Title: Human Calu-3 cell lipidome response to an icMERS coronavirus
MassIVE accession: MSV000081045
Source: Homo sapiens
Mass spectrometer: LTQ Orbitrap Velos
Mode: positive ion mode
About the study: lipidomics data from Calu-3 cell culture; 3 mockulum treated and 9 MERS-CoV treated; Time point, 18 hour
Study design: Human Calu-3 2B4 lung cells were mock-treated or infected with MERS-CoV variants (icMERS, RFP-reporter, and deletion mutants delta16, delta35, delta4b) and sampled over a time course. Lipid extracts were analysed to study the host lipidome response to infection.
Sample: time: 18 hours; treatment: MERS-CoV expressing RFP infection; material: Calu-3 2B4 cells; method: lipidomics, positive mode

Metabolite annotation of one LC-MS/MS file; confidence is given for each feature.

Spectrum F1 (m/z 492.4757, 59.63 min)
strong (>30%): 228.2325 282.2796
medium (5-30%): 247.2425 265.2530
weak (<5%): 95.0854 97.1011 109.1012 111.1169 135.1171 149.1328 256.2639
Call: Ion C32H62NO2+, likely [M+H]+ of C32H61NO2; structure open. Likely class: Fatty Acyls.
Peak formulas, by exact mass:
228.2325 = C14H30NO+
247.2425 = C18H31+
265.2530 = C18H33O+
282.2796 = C18H36NO+
Structure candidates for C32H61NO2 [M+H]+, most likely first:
CCCCCCCCC=CCCCCCCCC(=O)NC(=O)CCCCCCCCCCCCC (in silico): 0.20
not listed: 0.80

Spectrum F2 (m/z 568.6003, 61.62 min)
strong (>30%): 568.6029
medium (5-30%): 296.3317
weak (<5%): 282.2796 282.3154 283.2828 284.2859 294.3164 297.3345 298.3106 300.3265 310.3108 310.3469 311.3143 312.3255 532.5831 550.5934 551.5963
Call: Ion C37H78NO2+, likely [M+H]+ of C37H77NO2; structure open.
Peak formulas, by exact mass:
282.2796 = C18H36NO+
282.3154 = C19H40N+
296.3317 = C20H42N+
298.3106 = C19H40NO+
300.3265 = C19H42NO+
310.3108 = C20H40NO+
310.3469 = C21H44N+
312.3255 = C20H42NO+
550.5934 = C37H76NO+ (H2O lost)
568.6029 = C37H78NO2+ (precursor)
Structure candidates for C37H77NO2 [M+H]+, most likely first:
1-[2-hydroxyoctadecyl(methyl)amino]octadecan-2-ol, CCCCCCCCCCCCCCCCC(O)CN(C)CC(O)CCCCCCCCCCCCCCCC: 0.23
CCCCCCCCCCCCCCCCCC[N+](C)([O-])CC(O)CCCCCCCCCCCCCCCC (in silico): 0.06
not listed: 0.71

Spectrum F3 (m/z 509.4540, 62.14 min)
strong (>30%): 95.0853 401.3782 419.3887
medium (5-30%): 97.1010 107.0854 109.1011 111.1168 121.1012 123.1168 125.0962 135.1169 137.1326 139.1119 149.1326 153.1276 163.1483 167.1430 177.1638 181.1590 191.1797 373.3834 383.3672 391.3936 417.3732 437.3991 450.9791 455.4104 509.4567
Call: The ion is C32H61O4+.
Peak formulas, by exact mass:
95.0853 = C7H11+
97.1010 = C7H13+
107.0854 = C8H11+
109.1011 = C8H13+
111.1168 = C8H15+
121.1012 = C9H13+
123.1168 = C9H15+
125.0962 = C8H13O+
135.1169 = C10H15+
137.1326 = C10H17+
139.1119 = C9H15O+
149.1326 = C11H17+
153.1276 = C10H17O+
163.1483 = C12H19+
167.1430 = C11H19O+
177.1638 = C13H21+
181.1590 = C12H21O+
191.1797 = C14H23+
373.3834 = C27H49+
391.3936 = C27H51O+
419.3887 = C28H51O2+ (C4H10O2 lost)
437.3991 = C28H53O3+ (C4H8O lost)
455.4104 = C28H55O4+ (C4H6 lost)
509.4567 = C32H61O4+ (precursor)

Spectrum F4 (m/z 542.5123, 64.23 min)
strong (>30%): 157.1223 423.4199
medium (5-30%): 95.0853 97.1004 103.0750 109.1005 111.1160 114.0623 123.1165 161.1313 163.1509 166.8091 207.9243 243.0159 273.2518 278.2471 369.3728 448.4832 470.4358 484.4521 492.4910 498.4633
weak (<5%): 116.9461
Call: The ion is C33H68NO4+.
Peak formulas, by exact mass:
95.0853 = C7H11+
97.1004 = C7H13+
103.0750 = C5H11O2+
109.1005 = C8H13+
111.1160 = C8H15+
123.1165 = C9H15+
157.1223 = C9H17O2+
278.2471 = C18H32NO+
369.3728 = C24H49O2+
423.4199 = C28H55O2+

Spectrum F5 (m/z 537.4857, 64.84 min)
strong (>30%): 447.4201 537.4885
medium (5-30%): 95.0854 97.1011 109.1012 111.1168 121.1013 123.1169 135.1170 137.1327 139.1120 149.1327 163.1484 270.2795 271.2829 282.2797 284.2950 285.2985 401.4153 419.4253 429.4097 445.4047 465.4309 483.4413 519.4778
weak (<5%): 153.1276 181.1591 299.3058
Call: The ion is C34H65O4+.
Peak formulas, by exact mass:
95.0854 = C7H11+
97.1011 = C7H13+
109.1012 = C8H13+
111.1168 = C8H15+
121.1013 = C9H13+
123.1169 = C9H15+
135.1170 = C10H15+
137.1327 = C10H17+
139.1120 = C9H15O+
149.1327 = C11H17+
153.1276 = C10H17O+
163.1484 = C12H19+
181.1591 = C12H21O+
401.4153 = C29H53+
419.4253 = C29H55O+
447.4201 = C30H55O2+ (C4H10O2 lost)
465.4309 = C30H57O3+ (C4H8O lost)
483.4413 = C30H59O4+ (C4H6 lost)
519.4778 = C34H63O3+ (H2O lost)
537.4885 = C34H65O4+ (precursor)

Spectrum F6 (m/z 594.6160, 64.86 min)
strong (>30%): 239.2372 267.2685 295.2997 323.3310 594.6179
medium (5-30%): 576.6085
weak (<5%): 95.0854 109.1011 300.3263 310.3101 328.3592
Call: Level 4: C39H79NO2 | [M+H]+.
Peak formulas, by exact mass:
239.2372 = C16H31O+
267.2685 = C18H35O+
295.2997 = C20H39O+
310.3101 = C20H40NO+
323.3310 = C22H43O+
576.6085 = C39H78NO+ (H2O lost)
594.6179 = C39H80NO2+ (precursor)

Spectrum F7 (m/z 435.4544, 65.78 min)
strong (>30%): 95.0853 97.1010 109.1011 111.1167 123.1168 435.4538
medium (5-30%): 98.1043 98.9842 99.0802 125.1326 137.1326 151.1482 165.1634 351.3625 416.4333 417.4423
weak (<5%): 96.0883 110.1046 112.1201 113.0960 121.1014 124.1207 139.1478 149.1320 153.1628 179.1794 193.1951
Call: Ion C30H59O+, likely [M+H]+ of C30H58O; structure open.
Peak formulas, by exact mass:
95.0853 = C7H11+
97.1010 = C7H13+
99.0802 = C6H11O+
109.1011 = C8H13+
111.1167 = C8H15+
121.1014 = C9H13+
123.1168 = C9H15+
125.1326 = C9H17+
137.1326 = C10H17+
151.1482 = C11H19+
165.1634 = C12H21+
351.3625 = C24H47O+ (C6H12 lost)
435.4538 = C30H59O+ (precursor)
Structure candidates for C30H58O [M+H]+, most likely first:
CCCCCCCCCCCCCCCCCCCCCCCC=CCCCC(C)=O (in silico): 0.07
cyclotriacontanone, O=C1CCCCCCCCCCCCCCCCCCCCCCCCCCCCC1: 0.05
triacont-7-en-11-one, CCCCCCC=CCCC(=O)CCCCCCCCCCCCCCCCCCC: 0.04
not listed: 0.84

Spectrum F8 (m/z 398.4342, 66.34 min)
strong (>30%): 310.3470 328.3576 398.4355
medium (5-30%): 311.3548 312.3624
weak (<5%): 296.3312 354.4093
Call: The ion is C26H56NO+.
Peak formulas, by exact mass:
310.3470 = C21H44N+ (C5H12O lost)
312.3624 = C21H46N+ (C5H10O lost)
328.3576 = C21H46NO+ (C5H10 lost)
398.4355 = C26H56NO+ (precursor)

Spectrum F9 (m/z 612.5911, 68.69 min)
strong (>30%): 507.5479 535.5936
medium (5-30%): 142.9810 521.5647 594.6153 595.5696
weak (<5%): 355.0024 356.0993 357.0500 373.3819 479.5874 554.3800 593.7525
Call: The ion is C38H78NO4+. Likely class: Fatty Acyls.
Peak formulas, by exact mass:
507.5479 = C35H71O+
521.5647 = C36H73O+ (C2H5NO3 lost)
Structure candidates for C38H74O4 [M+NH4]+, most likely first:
Glycol distearate, CCCCCCCCCCCCCCCCCC(=O)OCCOC(=O)CCCCCCCCCCCCCCCCC: 0.04
3-docosanoyloxyhexadecanoic acid, CCCCCCCCCCCCCCCCCCCCCC(=O)OC(CCCCCCCCCCCCC)CC(=O)O: 0.04
3-tetracosanoyloxytetradecanoic acid, CCCCCCCCCCCCCCCCCCCCCCCC(=O)OC(CCCCCCCCCCC)CC(=O)O: 0.04
not listed: 0.88

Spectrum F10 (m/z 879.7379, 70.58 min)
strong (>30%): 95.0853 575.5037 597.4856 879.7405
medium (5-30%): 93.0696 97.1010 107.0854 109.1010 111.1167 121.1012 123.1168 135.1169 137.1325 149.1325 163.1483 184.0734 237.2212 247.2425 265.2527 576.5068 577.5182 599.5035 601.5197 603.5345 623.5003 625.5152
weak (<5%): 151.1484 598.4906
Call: Ion formula probably C55H100NaO6+.
Peak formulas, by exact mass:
93.0696 = C7H9+
95.0853 = C7H11+
97.1010 = C7H13+
107.0854 = C8H11+
109.1010 = C8H13+
111.1167 = C8H15+
121.1012 = C9H13+
123.1168 = C9H15+
135.1169 = C10H15+
137.1325 = C10H17+
149.1325 = C11H17+
151.1484 = C11H19+
163.1483 = C12H19+
184.0734 = C9H12O4+•
237.2212 = C16H29O+
247.2425 = C18H31+
265.2527 = C18H33O+
623.5003 = C39H68NaO4+
625.5152 = C39H70NaO4+
879.7405 = C55H100NaO6+ (precursor)

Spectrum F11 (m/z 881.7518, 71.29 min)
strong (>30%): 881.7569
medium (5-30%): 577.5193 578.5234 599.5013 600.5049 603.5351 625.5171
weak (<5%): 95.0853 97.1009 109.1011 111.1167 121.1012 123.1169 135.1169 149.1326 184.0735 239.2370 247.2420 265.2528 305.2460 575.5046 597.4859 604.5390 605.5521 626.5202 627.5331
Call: Ion C55H102NaO6+, likely [M+Na]+ of C55H102O6; structure open. Likely class: Glycerolipids.
Peak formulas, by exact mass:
95.0853 = C7H11+
97.1009 = C7H13+
109.1011 = C8H13+
121.1012 = C9H13+
123.1169 = C9H15+
239.2370 = C16H31O+
247.2420 = C18H31+
265.2528 = C18H33O+
575.5046 = C37H67O4+
597.4859 = C37H66NaO4+
625.5171 = C39H70NaO4+
881.7569 = C55H102NaO6+ (precursor)

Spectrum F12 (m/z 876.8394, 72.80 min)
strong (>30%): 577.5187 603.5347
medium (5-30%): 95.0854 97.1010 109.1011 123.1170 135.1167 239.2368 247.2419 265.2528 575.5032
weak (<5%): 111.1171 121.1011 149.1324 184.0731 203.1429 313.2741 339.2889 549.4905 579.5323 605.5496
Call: Best formula C56H106O5 as [M+NH4]+; not identified further.
Peak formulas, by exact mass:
95.0854 = C7H11+
97.1010 = C7H13+
109.1011 = C8H13+
121.1011 = C9H13+
123.1170 = C9H15+
135.1167 = C10H15+
239.2368 = C16H31O+
247.2419 = C18H31+
265.2528 = C18H33O+
577.5187 = C37H69O4+
605.5496 = C39H73O4+
